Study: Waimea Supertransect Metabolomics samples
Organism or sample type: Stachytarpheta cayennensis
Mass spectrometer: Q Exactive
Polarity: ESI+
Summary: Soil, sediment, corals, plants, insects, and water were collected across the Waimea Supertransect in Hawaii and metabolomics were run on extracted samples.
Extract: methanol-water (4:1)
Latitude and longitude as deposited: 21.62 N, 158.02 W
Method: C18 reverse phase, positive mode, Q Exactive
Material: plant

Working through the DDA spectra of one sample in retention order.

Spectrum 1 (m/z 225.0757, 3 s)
strong (>30%): 151.0389 [C8H7O3+ (C3H6O2 lost)] 193.0495 [C10H9O4+ (CH4O lost)] 211.0600 [C10H11O5+ (CH2 lost)]
medium (5-30%): 91.0548 [C7H7+] 109.0651 [C7H9O+] 119.0494 [C8H7O+] 121.0648 [C8H9O+] 123.0443 [C7H7O2+] 133.0285 [C8H5O2+ (C3H8O3 lost)] 137.0597 [C8H9O2+ (C3H4O3 lost)] 147.0441 [C9H7O2+ (C2H6O3 lost)] 149.0597 [C9H9O2+ (C2H4O3 lost)] 165.0546 [C9H9O3+ (C2H4O2 lost)] 175.0390 [C10H7O3+ (CH6O2 lost)] 225.0758 [precursor]
weak (<5%): 81.0704 95.0497 [C6H7O+] 207.0652
-> Composition C11H13O5+; not identified further.

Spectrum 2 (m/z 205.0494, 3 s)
strong (>30%): 147.0441 [C9H7O2+ (C2H2O2 lost)] 165.0547 175.0390 [C10H7O3+ (CH2O lost)] 193.0496
medium (5-30%): 91.0548 [C7H7+] 119.0494 [C8H7O+ (C3H2O3 lost)] 151.0754 179.0701
weak (<5%): 95.0858 105.0699 129.0336 131.0492 135.0805 147.1169 148.0521 161.0596 189.0548 189.1277
-> Composition C11H9O4+; not identified further.

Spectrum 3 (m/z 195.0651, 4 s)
strong (>30%): 107.0495 [C7H7O+ (C3H4O3 lost)] 135.0442 [C8H7O2+ (C2H4O2 lost)] 163.0390 [C9H7O3+ (CH4O lost)]
medium (5-30%): 79.0548 [C6H7+] 93.0704 [C7H9+] 95.0497 [C6H7O+] 97.0654 [C6H9O+ (C4H2O3 lost)] 107.0857 [C8H11+ (C2O4 lost)] 117.0701 [C9H9+ (CH2O4 lost)] 121.0650 [C8H9O+ (C2H2O3 lost)] 125.0599 [C7H9O2+ (C3H2O2 lost)] 135.0804 149.0597 [C9H9O2+ (CH2O2 lost)] 167.0703 [C9H11O3+ (CO lost)] 177.0546 [C10H9O3+ (H2O lost)] 177.0904 181.0497 [C9H9O4+ (CH2 lost)] 195.0653 [precursor]
-> Composition C10H11O4+; not identified further.

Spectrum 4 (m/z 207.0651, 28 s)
strong (>30%): 147.0440 [C9H7O2+ (C2H4O2 lost)] 165.0545 [C9H9O3+ (C2H2O lost)] 175.0389 [C10H7O3+ (CH4O lost)] 193.0496 [C10H9O4+ (CH2 lost)] 207.0652 [precursor]
medium (5-30%): 91.0547 [C7H7+] 119.0494 [C8H7O+ (C3H4O3 lost)] 179.0700 [C10H11O3+ (CO lost)]
weak (<5%): 129.0338 135.0806 148.0518 151.0755 189.0546
-> Composition C11H11O4+; not identified further.

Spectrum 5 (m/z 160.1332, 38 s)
strong (>30%): 101.0601 [C5H9O2+ (C3H9N lost)] 160.1331 [precursor]
medium (5-30%): 86.0606 [C4H8NO+ (C4H10O lost)] 87.0446 [C4H7O2+ (C4H11N lost)] 96.0812 [C6H10N+ (C2H8O2 lost)] 104.0709 [C4H10NO2+ (C4H8 lost)] 114.0916 [C6H12NO+ (C2H6O lost)]
weak (<5%): 83.0497 [C5H7O+ (C3H11NO lost)] 114.0553 116.1071 125.0711 142.0866 142.0974
-> Composition C8H18NO2+; not identified further.

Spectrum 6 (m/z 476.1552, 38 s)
strong (>30%): 88.0398 134.0448
medium (5-30%): 85.0290 [C4H5O2+] 116.0345 117.0548 [C5H9O3+] 145.0495 [C6H9O4+]
weak (<5%): 97.0288 99.0444 127.0391 148.0604 163.0601
-> The ion is best explained as C23H26NO10+.

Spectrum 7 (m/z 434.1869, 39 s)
strong (>30%): 85.0290 [C4H5O2+] 91.0395 [C3H7O3+] 93.0551 [C3H9O3+] 97.0289 [C5H5O2+] 127.0392 [C6H7O3+] 145.0495 [C6H9O4+] 163.0600 [C6H11O5+]
medium (5-30%): 75.0447 [C3H7O2+] 103.0395 [C4H7O3+] 115.0394 [C5H7O3+] 255.1074 [C9H19O8+]
weak (<5%): 99.0448 [C5H7O2+] 120.0657 136.0621 171.0652
-> Likely formula C15H28O13 ([M+NH4]+, ion C15H32NO13+). Class: Glycerolipids.
Ranked candidates for C15H28O13 [M+NH4]+: OCC(O)COC1OC(COC2OC(CO)C(O)C(O)C2O)C(O)C(O)C1O: 0.09; OCC1OC(OCC(O)COC2OC(CO)C(O)C(O)C2O)C(O)C(O)C1O: 0.05; 2-(D-glucopyranosyloxy)-3-hydroxypropyl D-galactopyranoside, OCC(COC1OC(CO)C(O)C(O)C1O)OC1OC(CO)C(O)C(O)C1O: 0.04; something else: 0.82

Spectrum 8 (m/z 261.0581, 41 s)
strong (>30%): 229.0318 [C7H10NaO7+ (CH4O lost)] 261.0580 [precursor]
medium (5-30%): 157.0471 [C5H10NaO4+] 243.0475 [C8H12NaO7+ (H2O lost)]
weak (<5%): 99.0446 [C5H7O2+] 130.0500 139.0003 139.0365 147.0765 169.0107 [C5H6NaO5+ (C3H8O3 lost)] 171.0263 201.0370 [C6H10NaO6+ (C2H4O2 lost)]
-> Likely formula C8H14O8 ([M+Na]+, ion C8H14NaO8+).

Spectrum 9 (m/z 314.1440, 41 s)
strong (>30%): 117.0549 [C5H9O3+]
medium (5-30%): 85.0290 [C4H5O2+] 89.0603 [C4H9O2+] 99.0445 [C5H7O2+] 135.0653 [C5H11O4+]
weak (<5%): 97.0289 127.0391 136.0620 145.0496 211.1438
-> Composition C11H24NO9+; not identified further.

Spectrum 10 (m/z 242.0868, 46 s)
strong (>30%): 115.0392 [C5H7O3+] 129.0184 [C5H5O4+] 143.0339 [C6H7O4+ (CH9NO4 lost)] 157.0132 [C6H5O5+ (CH11NO3 lost)] 161.0444 [C6H9O5+ (CH7NO3 lost)] 189.0393 [C7H9O6+ (2 H2O + NH3 lost)]
medium (5-30%): 85.0290 [C4H5O2+] 87.0446 [C4H7O2+] 89.0238 [C3H5O3+] 97.0290 [C5H5O2+] 101.0238 [C4H5O3+] 127.0392 [C6H7O3+] 133.0495 [C5H9O4+] 145.0497 [C6H9O4+ (CH7NO4 lost)] 171.0288 [C7H7O5+ (H9NO3 lost)] 175.0240 [C6H7O6+ (CH9NO2 lost)] 195.9220 207.0494 [C7H11O7+ (H2O + NH3 lost)]
-> Likely formula C7H12O8 ([M+NH4]+, ion C7H16NO8+).
Ranked candidates for C7H12O8 [M+NH4]+: 2,3,5-trihydroxy-4-methoxyhexanedioic acid, COC(C(O)C(=O)O)C(O)C(O)C(=O)O: 0.07; 3,4,5,6-tetrahydroxy-4-methoxyoxane-2-carboxylic acid, COC1(O)C(O)C(O)OC(C(=O)O)C1O: 0.04; 3,4,5,6-tetrahydroxy-3-methoxyoxane-2-carboxylic acid, COC1(O)C(C(=O)O)OC(O)C(O)C1O: 0.04; 2,3,4-trihydroxy-5-methoxyhexanedioic acid, COC(C(=O)O)C(O)C(O)C(O)C(=O)O (in silico): 0.03; something else: 0.82

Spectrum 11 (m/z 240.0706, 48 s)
strong (>30%): 113.0236 [C5H5O3+] 169.0131 [C7H5O5+ (H9NO3 lost)] 194.0812
medium (5-30%): 85.0290 [C4H5O2+] 86.0324 86.0606 97.0288 [C5H5O2+] 123.0079 136.0619 141.0185 [C6H5O4+ (CH9NO4 lost)] 145.0499 [C6H9O4+ (CH5NO4 lost)] 150.0547 177.0389 [C6H9O6+ (CH5NO2 lost)] 178.0985 187.0233 [C7H7O6+ (2 H2O + NH3 lost)] 196.0971 205.0344 [C7H9O7+ (H2O + NH3 lost)] 222.0595
-> Likely formula C7H10O8 ([M+NH4]+, ion C7H14NO8+).

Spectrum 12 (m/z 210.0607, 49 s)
strong (>30%): 129.0183 [C5H5O4+ (CH7NO3 lost)] 139.0026 147.0287 [C5H7O5+ (CH5NO2 lost)] 157.0131 [C6H5O5+ (2 H2O + NH3 lost)]
medium (5-30%): 111.0080 [C5H3O3+ (CH9NO4 lost)] 175.0237 [C6H7O6+ (H2O + NH3 lost)]
-> C6H8O7, seen as [M+NH4]+. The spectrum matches Citric acid, O=C(O)CC(O)(CC(=O)O)C(=O)O (MSI level 2). Compound class: Organic acids and derivatives / Carboxylic acids and derivatives.

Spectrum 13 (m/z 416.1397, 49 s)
strong (>30%): 97.0288 [C5H5O2+] 115.0392 [C5H7O3+] 201.0393 [C8H9O6+] 219.0498 [C8H11O7+]
medium (5-30%): 85.0289 [C4H5O2+] 87.0082 [C3H3O3+] 105.0186 [C3H5O4+] 149.0597 [C9H9O2+] 195.0652 [C10H11O4+]
weak (<5%): 87.0445 [C4H7O2+] 127.0391 153.0545 [C8H9O3+] 183.0289 218.0662
-> Likely formula C14H22O13 ([M+NH4]+, ion C14H26NO13+). Class: Organooxygen compounds.

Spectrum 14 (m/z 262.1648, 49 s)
strong (>30%): 85.0289 [C4H5O2+] 262.1648 [precursor]
medium (5-30%): 145.0495 [C6H9O4+]
weak (<5%): 144.1019 185.0807 [C9H13O4+ (C3H11NO lost)]
-> acylcarnitine; CAR 5:0;O; C12H23NO5; [M+H]+.

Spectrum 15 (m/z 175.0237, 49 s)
strong (>30%): 111.0079 [C5H3O3+ (CH2O2 + H2O lost)] 129.0183 [C5H5O4+ (CH2O2 lost)] 139.0025
medium (5-30%): 87.0082 [C3H3O3+ (C3H4O3 lost)] 115.0028 [C4H3O4+ (C2H4O2 lost)] 147.0440 157.0131 [C6H5O5+ (H2O lost)]
weak (<5%): 91.0547 119.0493
-> Composition C6H7O6+; not identified further. May be an in-source fragment.

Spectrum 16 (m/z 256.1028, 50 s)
strong (>30%): 124.0394 215.0161
medium (5-30%): 85.0289 [C4H5O2+] 101.0237 [C4H5O3+] 115.0392 [C5H7O3+] 129.0183 [C5H5O4+] 133.0496 [C5H9O4+] 143.0339 [C6H7O4+] 155.0815 157.0131 [C6H5O5+ (C2H13NO3 lost)] 161.0444 [C6H9O5+ (C2H9NO3 lost)] 171.0286 [C7H7O5+ (CH11NO3 lost)] 189.0393 [C7H9O6+ (CH9NO2 lost)] 203.0548 [C8H11O6+ (2 H2O + NH3 lost)]
weak (<5%): 87.0446 89.0238 145.0495 207.0500
-> Composition C8H18NO8+; not identified further.

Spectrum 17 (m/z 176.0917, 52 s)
strong (>30%): 88.0762 [C4H10NO+ (C3H4O3 lost)] 130.0864 [C6H12NO2+ (CH2O2 lost)] 134.0813 [C5H12NO3+ (C2H2O lost)]
medium (5-30%): 98.0605 [C5H8NO+ (C2H6O3 lost)] 116.0709 [C5H10NO2+ (C2H4O2 lost)] 117.0549 [C5H9O3+ (C2H5NO lost)] 176.0918 [precursor]
weak (<5%): 158.0813
-> Composition C7H14NO4+; not identified further.

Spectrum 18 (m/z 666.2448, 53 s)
strong (>30%): 97.0289 [C5H5O2+] 115.0393 [C5H7O3+] 135.0653 [C5H11O4+] 153.0758 [C5H13O5+]
medium (5-30%): 85.0291 [C4H5O2+] 99.0446 [C5H7O2+] 117.0551 [C5H9O3+] 141.0186 [C6H5O4+] 157.0497 [C7H9O4+] 175.0605 [C7H11O5+] 211.0600 [C10H11O5+] 255.0489
weak (<5%): 94.0233 95.0691 163.0595 [C6H11O5+] 172.9618 326.8356 422.1799
-> Likely formula C24H40O20 ([M+NH4]+, ion C24H44NO20+). Class: Organooxygen compounds.

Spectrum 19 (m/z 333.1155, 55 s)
strong (>30%): 333.1154 [precursor]
medium (5-30%): 171.0627 [C6H12NaO4+] 287.1101 [C11H20NaO7+ (CH2O2 lost)]
weak (<5%): 86.0972 145.9668 153.0522 [C6H10NaO3+] 185.0421 [C6H10NaO5+] 203.0531 [C6H12NaO6+] 219.9667 271.1151 [C11H20NaO6+ (CH2O3 lost)] 315.1042
-> Likely formula C12H22O9 ([M+Na]+, ion C12H22NaO9+).

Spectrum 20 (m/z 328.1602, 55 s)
strong (>30%): 85.0653 [C5H9O+]
medium (5-30%): 103.0757 [C5H11O2+] 131.0704 [C6H11O3+] 149.0809 [C6H13O4+]
weak (<5%): 85.0290 113.0600 [C6H9O2+]
-> Composition C12H26NO9+; not identified further.

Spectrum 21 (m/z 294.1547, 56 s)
strong (>30%): 114.0917 [C6H12NO+] 132.1020 [C6H14NO2+]
medium (5-30%): 85.0289 [C4H5O2+] 90.9772 120.0812 [C8H10N+] 221.1177
weak (<5%): 90.0918 [C4H12NO+] 97.0292 97.0652 [C6H9O+] 127.0400 130.0499 147.0767 161.0955 164.1075 193.9519 203.1060 225.2486
-> Likely formula C12H23NO7 ([M+H]+, ion C12H24NO7+).

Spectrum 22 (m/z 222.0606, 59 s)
strong (>30%): 97.0289 [C5H5O2+] 113.0236 [C5H5O3+] 143.0339 [C6H7O4+ (CH5NO3 lost)] 169.0131 [C7H5O5+ (2 H2O + NH3 lost)] 222.0602 [precursor]
medium (5-30%): 86.0607 95.0131 [C5H3O2+] 123.0077 125.0237 [C6H5O3+ (CH7NO4 lost)] 131.0494 141.0183 [C6H5O4+ (CH7NO3 lost)] 162.0549 163.0749 177.9557 187.0234 [C7H7O6+ (H2O + NH3 lost)] 190.0494 203.9350 204.1017
-> Likely formula C7H8O7 ([M+NH4]+, ion C7H12NO7+).

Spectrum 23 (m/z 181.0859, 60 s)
strong (>30%): 93.0704 [C7H9+ (C3H4O3 lost)] 121.0650 [C8H9O+ (C2H4O2 lost)] 149.0598 [C9H9O2+ (CH4O lost)]
medium (5-30%): 81.0341 [C5H5O+] 81.0706 [C6H9+] 91.0547 [C7H7+ (C3H6O3 lost)] 107.0496 [C7H7O+ (C3H6O2 lost)] 111.9687 137.0597 [C8H9O2+ (C2H4O lost)] 167.0704 [C9H11O3+ (CH2 lost)] 181.0841 [precursor]
weak (<5%): 79.0549 95.0496 [C6H7O+ (C4H6O2 lost)] 109.0288 117.0701 129.9791 135.0807 [C9H11O+ (CH2O2 lost)] 139.9634
-> Composition C10H13O3+; not identified further.

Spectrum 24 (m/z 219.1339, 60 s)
strong (>30%): 86.0970 [C5H12N+] 132.1021 [C6H14NO2+ (C3H5NO2 lost)] 173.1285 [C8H17N2O2+ (CH2O2 lost)]
medium (5-30%): 87.0558 [C3H7N2O+] 154.9422 172.9552 201.1236 [C9H17N2O3+ (H2O lost)] 219.1340 [precursor]
weak (<5%): 85.0291 117.0553 128.1075 154.9312 172.0969 172.9419 190.9524 190.9866 208.9970
-> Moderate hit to Serylleucine, OCC(N)C(=O)NC(CC(C)C)C(=O)O; C9H18N2O4 as [M+H]+. The formula is firmer than the structure.

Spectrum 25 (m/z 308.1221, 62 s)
strong (>30%): 180.0630 [C7H11NNaO3+] 263.1002 [C11H16N2NaO4+ (CH3NO lost)] 291.0949 [C12H16N2NaO5+ (NH3 lost)] 308.1220 [precursor]
medium (5-30%): 123.0533 [C4H8N2NaO+] 138.0528 [C5H9NNaO2+] 151.0479 [C5H8N2NaO2+] 152.0321 [C5H7NNaO3+] 162.0524 [C7H9NNaO2+] 169.0585 [C5H10N2NaO3+] 211.1049 [C8H16N2NaO3+ (C4H3NO2 lost)] 247.1055 [C11H16N2NaO3+ (CH3NO2 lost)]
weak (<5%): 111.0447 [C6H7O2+] 150.9368 155.0013 181.9848 246.1206 267.0842
-> Likely formula C12H19N3O5 ([M+Na]+, ion C12H19N3NaO5+). Class: Carboxylic acids and derivatives.
Ranked candidates for C12H19N3O5 [M+Na]+: CC(=O)N1CCCC1C(=O)NC(CCC(N)=O)C(=O)O (in silico): 0.20; something else: 0.80

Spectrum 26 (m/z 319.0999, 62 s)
strong (>30%): 319.1000 [precursor]
medium (5-30%): 157.0472 [C5H10NaO4+] 185.0423 [C6H10NaO5+] 203.0527 [C6H12NaO6+] 273.0945 [C10H18NaO7+ (CH2O2 lost)]
weak (<5%): 85.0289 [C4H5O2+] 139.0371 161.0929 184.9599 245.0631 [C8H14NaO7+ (C3H6O2 lost)] 257.0992 [C10H18NaO6+ (CH2O3 lost)] 301.0887
-> Likely formula C11H20O9 ([M+Na]+, ion C11H20NaO9+).

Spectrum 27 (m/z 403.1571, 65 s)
strong (>30%): 203.0526 [C6H12NaO6+] 403.1575 [precursor]
medium (5-30%): 223.0940 [C10H16NaO4+]
weak (<5%): 92.0188 124.0070 199.9132 206.9991 210.9627 213.9561 240.7478
-> Likely formula C16H28O10 ([M+Na]+, ion C16H28NaO10+).

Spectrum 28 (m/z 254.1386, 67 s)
strong (>30%): 149.0598 [C9H9O2+] 153.0546 [C8H9O3+] 195.0653 [C10H11O4+ (C3H9N lost)] 254.1386 [precursor]
medium (5-30%): 111.0444 [C6H7O2+] 125.0600 [C7H9O2+] 177.0548 [C10H9O3+ (C3H11NO lost)]
weak (<5%): 90.9771 93.0338 119.0494 212.9459
-> Composition C13H20NO4+; not identified further.

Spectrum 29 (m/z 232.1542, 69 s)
strong (>30%): 85.0290 [C4H5O2+] 232.1542 [precursor]
medium (5-30%): 173.0807 [C8H13O4+ (C3H9N lost)] 190.9861 208.9970
weak (<5%): 100.9911 144.1018
-> acylcarnitine; CAR 4:0; C11H21NO4; [M+H]+.
